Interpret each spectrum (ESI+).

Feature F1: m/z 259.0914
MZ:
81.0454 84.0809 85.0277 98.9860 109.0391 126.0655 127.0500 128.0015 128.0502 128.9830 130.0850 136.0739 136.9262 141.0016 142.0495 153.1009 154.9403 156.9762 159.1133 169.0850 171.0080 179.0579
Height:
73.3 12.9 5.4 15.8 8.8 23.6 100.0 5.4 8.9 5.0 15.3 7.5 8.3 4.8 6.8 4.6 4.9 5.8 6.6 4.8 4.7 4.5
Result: Ion C10H15N2O6+, likely [M+H]+ of C10H14N2O6; structure open. Eluted at 0.3 min.
Possible structures for C10H14N2O6 [M+H]+ (probability): Imidazoleacetic acid riboside, O=C(O)Cc1cn(C2OC(CO)C(O)C2O)cn1 0.45; O=C(O)Cc1cncn1C1OC(CO)C(O)C1O 0.12; not listed 0.43
Assigned peaks: 81.0454 = C4H5N2+; 84.0809 = C5H10N+; 85.0277 = C4H5O2+; 109.0391 = C5H5N2O+; 127.0500 = C5H7N2O2+; 128.0502 = C9H6N+; 128.9830 = C4HO5+; 130.0850 = C6H12NO2+; 136.0739 = C8H10NO+; 142.0495 = C6H8NO3+; 153.1009 = C8H13N2O+; 159.1133 = C7H15N2O2+ (C3O4 lost); 169.0850 = C9H13O3+ (CH2N2O3 lost)

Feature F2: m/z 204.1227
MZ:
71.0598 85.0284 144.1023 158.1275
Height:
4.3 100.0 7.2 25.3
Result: Ion formula C9H18NO4+; adduct and structure open. Eluted at 0.3 min.
Assigned peaks: 85.0284 = C4H5O2+; 144.1023 = C7H14NO2+ (C2H4O2 lost)

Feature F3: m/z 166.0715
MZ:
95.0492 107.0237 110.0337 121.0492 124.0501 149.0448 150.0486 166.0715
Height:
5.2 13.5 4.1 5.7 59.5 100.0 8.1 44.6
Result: Ion formula C6H8N5O+; adduct and structure open. Class: Imidazopyrimidines. Eluted at 0.4 min.
Assigned peaks: 107.0237 = C5H3N2O+ (CH5N3 lost); 110.0337 = C4H4N3O+ (C2H4N2 lost); 121.0492 = C5H5N4+ (CH3NO lost); 124.0501 = C5H6N3O+ (CH2N2 lost); 149.0448 = C6H5N4O+ (NH3 lost); 166.0715 = C6H8N5O+ precursor

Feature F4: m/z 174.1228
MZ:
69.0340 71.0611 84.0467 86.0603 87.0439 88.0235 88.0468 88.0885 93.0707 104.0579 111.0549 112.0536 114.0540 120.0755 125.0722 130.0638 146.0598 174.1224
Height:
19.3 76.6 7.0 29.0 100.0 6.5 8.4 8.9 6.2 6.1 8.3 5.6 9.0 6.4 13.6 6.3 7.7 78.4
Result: Ion C7H16N3O2+, likely [M+H]+ of C7H15N3O2; structure open. Eluted at 0.4 min.
Assigned peaks: 69.0340 = C4H5O+; 71.0611 = C3H7N2+; 86.0603 = C4H8NO+ (C3H8N2O lost); 87.0439 = C4H7O2+ (C3H9N3 lost); 111.0549 = C5H7N2O+ (C2H9NO lost); 114.0540 = C5H8NO2+ (C2H8N2 lost); 120.0755 = C3H10N3O2+ (C4H6 lost); 125.0722 = C6H9N2O+ (CH7NO lost); 174.1224 = C7H16N3O2+ precursor

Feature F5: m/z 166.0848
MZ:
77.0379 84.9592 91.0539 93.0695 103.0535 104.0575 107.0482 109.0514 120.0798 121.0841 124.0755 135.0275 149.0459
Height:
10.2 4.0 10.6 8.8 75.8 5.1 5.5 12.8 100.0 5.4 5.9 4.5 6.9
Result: Tentative: Phenylalanine (C9H11NO2, [M+H]+), NC(Cc1ccccc1)C(=O)O, or a close isomer. Belongs to Carboxylic acids and derivatives. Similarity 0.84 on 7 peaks. Eluted at 0.6 min.
Assigned peaks: 91.0539 = C7H7+ (C2H5NO2 lost); 93.0695 = C7H9+ (C2H3NO2 lost); 103.0535 = C8H7+ (CH5NO2 lost); 107.0482 = C7H7O+ (C2H5NO lost); 120.0798 = C8H10N+ (CH2O2 lost)

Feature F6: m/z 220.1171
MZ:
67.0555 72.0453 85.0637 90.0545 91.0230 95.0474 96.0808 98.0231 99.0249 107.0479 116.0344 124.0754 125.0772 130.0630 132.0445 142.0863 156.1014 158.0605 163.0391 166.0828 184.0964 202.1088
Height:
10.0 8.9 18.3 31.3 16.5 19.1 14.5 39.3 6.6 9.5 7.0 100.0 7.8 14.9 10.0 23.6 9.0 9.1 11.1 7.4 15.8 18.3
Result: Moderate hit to pantothenic acid, CC(C)(CO)C(O)C(=O)NCCC(=O)O; C9H17NO5 as [M+H]+. The formula is firmer than the structure. Class: Organic oxygen compounds / Organooxygen compounds. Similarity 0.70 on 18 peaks. Eluted at 0.7 min.
Assigned peaks: 67.0555 = C5H7+; 72.0453 = C3H6NO+; 85.0637 = C5H9O+; 90.0545 = C3H8NO2+; 95.0474 = C6H7O+; 96.0808 = C6H10N+; 98.0231 = C4H4NO2+; 116.0344 = C4H6NO3+; 124.0754 = C7H10NO+ (C2H8O4 lost); 142.0863 = C7H12NO2+ (C2H6O3 lost); 156.1014 = C8H14NO2+ (CH2O2 + H2O lost); 184.0964 = C9H14NO3+ (2 H2O lost); 202.1088 = C9H16NO4+ (H2O lost)

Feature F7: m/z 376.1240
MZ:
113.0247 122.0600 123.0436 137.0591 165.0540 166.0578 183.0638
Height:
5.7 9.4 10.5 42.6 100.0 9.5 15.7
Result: Ion C15H22NO10+, likely [M+NH4]+ of C15H18O10; structure open. Class: Organooxygen compounds. Eluted at 0.8 min.
Possible structures for C15H18O10 [M+NH4]+ (probability): O=C(O)CCc1cc(O)cc(OC2OC(C(=O)O)C(O)C(O)C2O)c1 0.08; O=C(CCc1cc(O)cc(O)c1)OC1OC(C(=O)O)C(O)C(O)C1O (in silico) 0.03; not listed 0.89
Assigned peaks: 113.0247 = C5H5O3+; 123.0436 = C7H7O2+; 137.0591 = C8H9O2+; 165.0540 = C9H9O3+; 183.0638 = C9H11O4+

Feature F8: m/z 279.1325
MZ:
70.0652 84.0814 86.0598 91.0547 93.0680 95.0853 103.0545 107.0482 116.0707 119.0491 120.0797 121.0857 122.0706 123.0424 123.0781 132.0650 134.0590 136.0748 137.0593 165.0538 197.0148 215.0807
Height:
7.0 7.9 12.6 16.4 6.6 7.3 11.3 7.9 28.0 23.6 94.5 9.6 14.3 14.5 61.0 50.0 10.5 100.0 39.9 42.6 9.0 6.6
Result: Ion C14H19N2O4+, likely [M+H]+ of C14H18N2O4; structure open. Class: Carboxylic acids and derivatives. Eluted at 1.0 min.
Possible structures for C14H18N2O4 [M+H]+ (probability): NC(Cc1ccccc1)C(=O)N1CC(O)CC1C(=O)O 0.08; prolyltyrosine, O=C(O)C(Cc1ccc(O)cc1)NC(=O)C1CCCN1 0.05; not listed 0.87
Assigned peaks: 70.0652 = C4H8N+; 84.0814 = C5H10N+; 86.0598 = C4H8NO+; 91.0547 = C7H7+; 95.0853 = C7H11+; 103.0545 = C8H7+; 107.0482 = C7H7O+; 116.0707 = C5H10NO2+; 119.0491 = C8H7O+; 120.0797 = C8H10N+; 123.0424 = C7H7O2+; 123.0781 = C3H11N2O3+; 132.0650 = C5H10NO3+; 134.0590 = C8H8NO+; 136.0748 = C8H10NO+; 137.0593 = C8H9O2+; 165.0538 = C9H9O3+; 215.0807 = C12H11N2O2+ (C2H8O2 lost)

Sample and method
Organism or sample type: Mus musculus
Acquired on: maXis
Preparation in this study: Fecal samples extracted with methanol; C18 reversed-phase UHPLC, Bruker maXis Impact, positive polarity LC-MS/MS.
Material: feces
Method: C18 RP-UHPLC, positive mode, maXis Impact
Extract: methanol
Data set: SEED Mouse Fecal
Accession: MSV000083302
